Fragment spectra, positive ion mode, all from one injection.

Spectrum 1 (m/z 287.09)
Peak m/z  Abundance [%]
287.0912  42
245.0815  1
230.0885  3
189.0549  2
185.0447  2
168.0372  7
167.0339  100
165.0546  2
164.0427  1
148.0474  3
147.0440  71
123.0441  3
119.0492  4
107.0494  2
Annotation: C16H14O5, seen as [M+H]+. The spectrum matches Sakuranetin, COc1cc(O)c2c(c1)OC(c1ccc(O)cc1)CC2=O (MSI level 2). Isomers are not excluded. Compound class: Flavonoids. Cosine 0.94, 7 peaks. Retention 4.2 min.
Peak assignments: 107.0494 = C7H7O+; 119.0492 = C8H7O+; 123.0441 = C7H7O2+; 147.0440 = C9H7O2+; 165.0546 = C9H9O3+; 167.0339 = C8H7O4+; 287.0912 = C16H15O5+ precursor

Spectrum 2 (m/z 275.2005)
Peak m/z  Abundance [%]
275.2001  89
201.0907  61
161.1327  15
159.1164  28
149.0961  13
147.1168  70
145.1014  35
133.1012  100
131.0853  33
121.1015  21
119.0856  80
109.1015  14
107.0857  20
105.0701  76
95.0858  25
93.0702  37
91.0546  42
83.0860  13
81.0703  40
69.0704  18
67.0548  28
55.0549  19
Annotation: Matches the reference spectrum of FA 18:4;O: C18H28O3, ion [M+H-H2O]+. Retention 4.6 min.
Peak assignments: 55.0549 = C4H7+; 67.0548 = C5H7+; 69.0704 = C5H9+; 81.0703 = C6H9+; 83.0860 = C6H11+; 91.0546 = C7H7+; 93.0702 = C7H9+; 95.0858 = C7H11+; 105.0701 = C8H9+; 107.0857 = C8H11+; 109.1015 = C8H13+; 119.0856 = C9H11+; 131.0853 = C10H11+; 133.1012 = C10H13+; 145.1014 = C11H13+; 147.1168 = C11H15+; 149.0961 = C10H13O+; 159.1164 = C12H15+; 161.1327 = C12H17+; 275.2001 = C18H27O2+ precursor

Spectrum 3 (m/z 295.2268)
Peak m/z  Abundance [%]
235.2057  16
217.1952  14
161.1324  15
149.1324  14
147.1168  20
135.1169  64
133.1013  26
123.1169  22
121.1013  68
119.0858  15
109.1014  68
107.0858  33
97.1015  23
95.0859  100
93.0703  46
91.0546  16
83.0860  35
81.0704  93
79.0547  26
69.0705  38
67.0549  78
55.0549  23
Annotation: Level 3: C18H30O3 | [M+H]+ | FA 18:3;O or isomer. Retention 4.7 min.
Peak assignments: 55.0549 = C4H7+; 67.0549 = C5H7+; 69.0705 = C5H9+; 79.0547 = C6H7+; 81.0704 = C6H9+; 83.0860 = C6H11+; 91.0546 = C7H7+; 93.0703 = C7H9+; 95.0859 = C7H11+; 97.1015 = C7H13+; 107.0858 = C8H11+; 109.1014 = C8H13+; 119.0858 = C9H11+; 123.1169 = C9H15+; 133.1013 = C10H13+; 135.1169 = C10H15+; 147.1168 = C11H15+; 149.1324 = C11H17+; 161.1324 = C12H17+

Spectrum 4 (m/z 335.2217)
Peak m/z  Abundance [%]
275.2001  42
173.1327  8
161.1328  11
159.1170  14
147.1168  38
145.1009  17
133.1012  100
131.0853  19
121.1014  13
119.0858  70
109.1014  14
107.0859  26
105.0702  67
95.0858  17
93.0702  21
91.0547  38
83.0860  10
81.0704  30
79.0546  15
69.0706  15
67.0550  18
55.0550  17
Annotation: [M+H]+ of C20H30O4. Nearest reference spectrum 7-hydroxy-1,4a-dimethyl-9-oxo-7-propan-2-yl-2,3,4,4b,5,6,10,10a-octahydrophenanthrene-1-carboxylic acid, CC(C)C1(O)C=C2C(=O)CC3C(C)(C(=O)O)CCCC3(C)C2CC1; the fit is partial, so an isomer is as likely. Compound class: Lipids and lipid-like molecules > Prenol lipids. Retention 4.3 min.
Peak assignments: 55.0550 = C4H7+; 67.0550 = C5H7+; 69.0706 = C5H9+; 79.0546 = C6H7+; 81.0704 = C6H9+; 91.0547 = C7H7+; 93.0702 = C7H9+; 95.0858 = C7H11+; 105.0702 = C8H9+; 107.0859 = C8H11+; 109.1014 = C8H13+; 119.0858 = C9H11+; 131.0853 = C10H11+; 133.1012 = C10H13+; 145.1009 = C11H13+; 147.1168 = C11H15+; 159.1170 = C12H15+; 173.1327 = C13H17+

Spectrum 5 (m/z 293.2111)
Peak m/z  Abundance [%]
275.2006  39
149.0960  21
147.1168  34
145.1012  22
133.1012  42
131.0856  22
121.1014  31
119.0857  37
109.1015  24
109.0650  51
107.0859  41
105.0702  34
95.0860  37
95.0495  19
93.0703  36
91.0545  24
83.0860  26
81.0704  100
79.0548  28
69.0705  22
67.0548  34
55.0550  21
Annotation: [M+H-H2O]+ of FA 18:3;O2, C18H30O4; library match, given at the level the spectrum supports. Retention 4.3 min.
Peak assignments: 55.0550 = C4H7+; 67.0548 = C5H7+; 69.0705 = C5H9+; 79.0548 = C6H7+; 81.0704 = C6H9+; 83.0860 = C6H11+; 91.0545 = C7H7+; 93.0703 = C7H9+; 95.0495 = C6H7O+; 95.0860 = C7H11+; 105.0702 = C8H9+; 107.0859 = C8H11+; 109.0650 = C7H9O+; 109.1015 = C8H13+; 119.0857 = C9H11+; 131.0856 = C10H11+; 133.1012 = C10H13+; 145.1012 = C11H13+; 147.1168 = C11H15+; 149.0960 = C10H13O+; 275.2006 = C18H27O2+ loss of H2O

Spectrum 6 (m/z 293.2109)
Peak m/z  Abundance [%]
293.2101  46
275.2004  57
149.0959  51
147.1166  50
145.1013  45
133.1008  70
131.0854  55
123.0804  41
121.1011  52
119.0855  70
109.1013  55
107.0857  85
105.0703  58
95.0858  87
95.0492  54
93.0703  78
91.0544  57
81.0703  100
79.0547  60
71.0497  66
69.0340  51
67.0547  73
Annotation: C18H30O4, seen as [M+H-H2O]+: FA 18:3;O2. Belongs to fatty acid. Retention 4.4 min.
Peak assignments: 67.0547 = C5H7+; 69.0340 = C4H5O+; 71.0497 = C4H7O+; 79.0547 = C6H7+; 81.0703 = C6H9+; 91.0544 = C7H7+; 93.0703 = C7H9+; 95.0492 = C6H7O+; 95.0858 = C7H11+; 105.0703 = C8H9+; 107.0857 = C8H11+; 109.1013 = C8H13+; 119.0855 = C9H11+; 123.0804 = C8H11O+; 131.0854 = C10H11+; 133.1008 = C10H13+; 145.1013 = C11H13+; 147.1166 = C11H15+; 149.0959 = C10H13O+; 275.2004 = C18H27O2+ loss of H2O; 293.2101 = C18H29O3+ precursor

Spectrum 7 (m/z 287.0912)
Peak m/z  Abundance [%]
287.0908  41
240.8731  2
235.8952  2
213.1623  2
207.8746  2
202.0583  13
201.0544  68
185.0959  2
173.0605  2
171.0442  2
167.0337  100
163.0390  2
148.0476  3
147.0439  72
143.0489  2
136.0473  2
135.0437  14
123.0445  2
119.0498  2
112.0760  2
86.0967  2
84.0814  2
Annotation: Formula C16H14O5, ion [M+H]+. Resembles Sakuranetin (c1cc(C2CC(=O)c3c(O)cc(OC)cc3O2)ccc1O) but not peak for peak; possibly an isomer. Class: Phenylpropanoids and polyketides / Flavonoids. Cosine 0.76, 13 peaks. Retention 4.5 min.
Peak assignments: 119.0498 = C8H7O+; 123.0445 = C7H7O2+; 135.0437 = C8H7O2+; 143.0489 = C10H7O+; 147.0439 = C9H7O2+; 167.0337 = C8H7O4+; 171.0442 = C11H7O2+; 173.0605 = C11H9O2+; 201.0544 = C12H9O3+ loss of C4H6O2; 287.0908 = C16H15O5+ precursor

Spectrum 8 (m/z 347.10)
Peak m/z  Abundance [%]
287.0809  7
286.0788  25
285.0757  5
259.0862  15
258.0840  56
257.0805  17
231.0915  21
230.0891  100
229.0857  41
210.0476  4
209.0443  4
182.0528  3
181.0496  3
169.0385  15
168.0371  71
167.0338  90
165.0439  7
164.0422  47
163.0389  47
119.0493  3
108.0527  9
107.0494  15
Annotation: Unknown. Retention 4.3 min.

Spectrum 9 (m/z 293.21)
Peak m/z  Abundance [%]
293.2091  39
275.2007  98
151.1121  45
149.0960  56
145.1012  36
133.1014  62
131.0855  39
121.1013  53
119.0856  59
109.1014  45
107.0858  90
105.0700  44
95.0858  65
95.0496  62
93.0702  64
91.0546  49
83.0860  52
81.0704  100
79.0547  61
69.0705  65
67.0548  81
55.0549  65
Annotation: [M+H-2H2O]+ of FA 18:2;O3, C18H32O5; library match, given at the level the spectrum supports. Retention 4.7 min.
Peak assignments: 55.0549 = C4H7+; 67.0548 = C5H7+; 69.0705 = C5H9+; 79.0547 = C6H7+; 81.0704 = C6H9+; 83.0860 = C6H11+; 91.0546 = C7H7+; 93.0702 = C7H9+; 95.0496 = C6H7O+; 95.0858 = C7H11+; 105.0700 = C8H9+; 107.0858 = C8H11+; 109.1014 = C8H13+; 119.0856 = C9H11+; 131.0855 = C10H11+; 133.1014 = C10H13+; 145.1012 = C11H13+; 149.0960 = C10H13O+; 151.1121 = C10H15O+; 275.2007 = C18H27O2+ loss of H2O; 293.2091 = C18H29O3+ precursor

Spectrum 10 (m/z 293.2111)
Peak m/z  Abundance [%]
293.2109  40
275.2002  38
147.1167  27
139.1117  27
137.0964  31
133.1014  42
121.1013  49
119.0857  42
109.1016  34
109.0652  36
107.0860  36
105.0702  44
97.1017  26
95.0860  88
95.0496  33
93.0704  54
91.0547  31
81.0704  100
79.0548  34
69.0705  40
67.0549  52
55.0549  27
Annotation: C18H30O4, seen as [M+H-H2O]+: FA 18:3;O2. Retention 4.3 min.
Peak assignments: 55.0549 = C4H7+; 67.0549 = C5H7+; 69.0705 = C5H9+; 79.0548 = C6H7+; 81.0704 = C6H9+; 91.0547 = C7H7+; 93.0704 = C7H9+; 95.0496 = C6H7O+; 95.0860 = C7H11+; 97.1017 = C7H13+; 105.0702 = C8H9+; 107.0860 = C8H11+; 109.0652 = C7H9O+; 109.1016 = C8H13+; 119.0857 = C9H11+; 133.1014 = C10H13+; 137.0964 = C9H13O+; 147.1167 = C11H15+; 275.2002 = C18H27O2+ loss of H2O; 293.2109 = C18H29O3+ precursor

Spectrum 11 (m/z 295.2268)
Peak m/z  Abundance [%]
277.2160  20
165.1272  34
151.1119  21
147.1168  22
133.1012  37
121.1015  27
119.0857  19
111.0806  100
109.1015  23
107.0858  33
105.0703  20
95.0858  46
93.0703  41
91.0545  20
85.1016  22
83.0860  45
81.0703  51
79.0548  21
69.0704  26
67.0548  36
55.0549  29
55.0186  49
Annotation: Best formula C18H30O3 as [M+H]+; not identified further. Retention 4.5 min.
Peak assignments: 55.0186 = C3H3O+; 55.0549 = C4H7+; 67.0548 = C5H7+; 69.0704 = C5H9+; 79.0548 = C6H7+; 81.0703 = C6H9+; 83.0860 = C6H11+; 85.1016 = C6H13+; 91.0545 = C7H7+; 93.0703 = C7H9+; 95.0858 = C7H11+; 105.0703 = C8H9+; 107.0858 = C8H11+; 109.1015 = C8H13+; 111.0806 = C7H11O+; 119.0857 = C9H11+; 133.1012 = C10H13+; 147.1168 = C11H15+; 151.1119 = C10H15O+; 165.1272 = C11H17O+; 277.2160 = C18H29O2+ loss of H2O

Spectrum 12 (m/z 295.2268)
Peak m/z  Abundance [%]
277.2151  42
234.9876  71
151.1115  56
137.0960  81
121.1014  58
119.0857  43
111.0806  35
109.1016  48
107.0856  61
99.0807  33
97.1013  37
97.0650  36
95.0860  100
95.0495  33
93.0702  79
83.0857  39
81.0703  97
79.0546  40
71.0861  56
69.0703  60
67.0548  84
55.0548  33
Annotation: FA 18:3;O, C18H30O3, [M+H]+ (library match). Retention 4.6 min.
Peak assignments: 55.0548 = C4H7+; 67.0548 = C5H7+; 69.0703 = C5H9+; 71.0861 = C5H11+; 79.0546 = C6H7+; 81.0703 = C6H9+; 83.0857 = C6H11+; 93.0702 = C7H9+; 95.0495 = C6H7O+; 95.0860 = C7H11+; 97.0650 = C6H9O+; 97.1013 = C7H13+; 99.0807 = C6H11O+; 107.0856 = C8H11+; 109.1016 = C8H13+; 119.0857 = C9H11+; 137.0960 = C9H13O+; 151.1115 = C10H15O+

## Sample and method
Organism or sample type: Euphorbiaceae
Mass spectrometer: Q-Exactive Plus
Preparation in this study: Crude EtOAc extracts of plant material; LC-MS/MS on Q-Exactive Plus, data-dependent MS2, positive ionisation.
Extract: ethyl acetate
Method: Q-Exactive Plus, ddMS2, positive mode
Material: plant crude extract
Setting: New Caledonia
Study: New Caledonian Euphorbiaceae part2
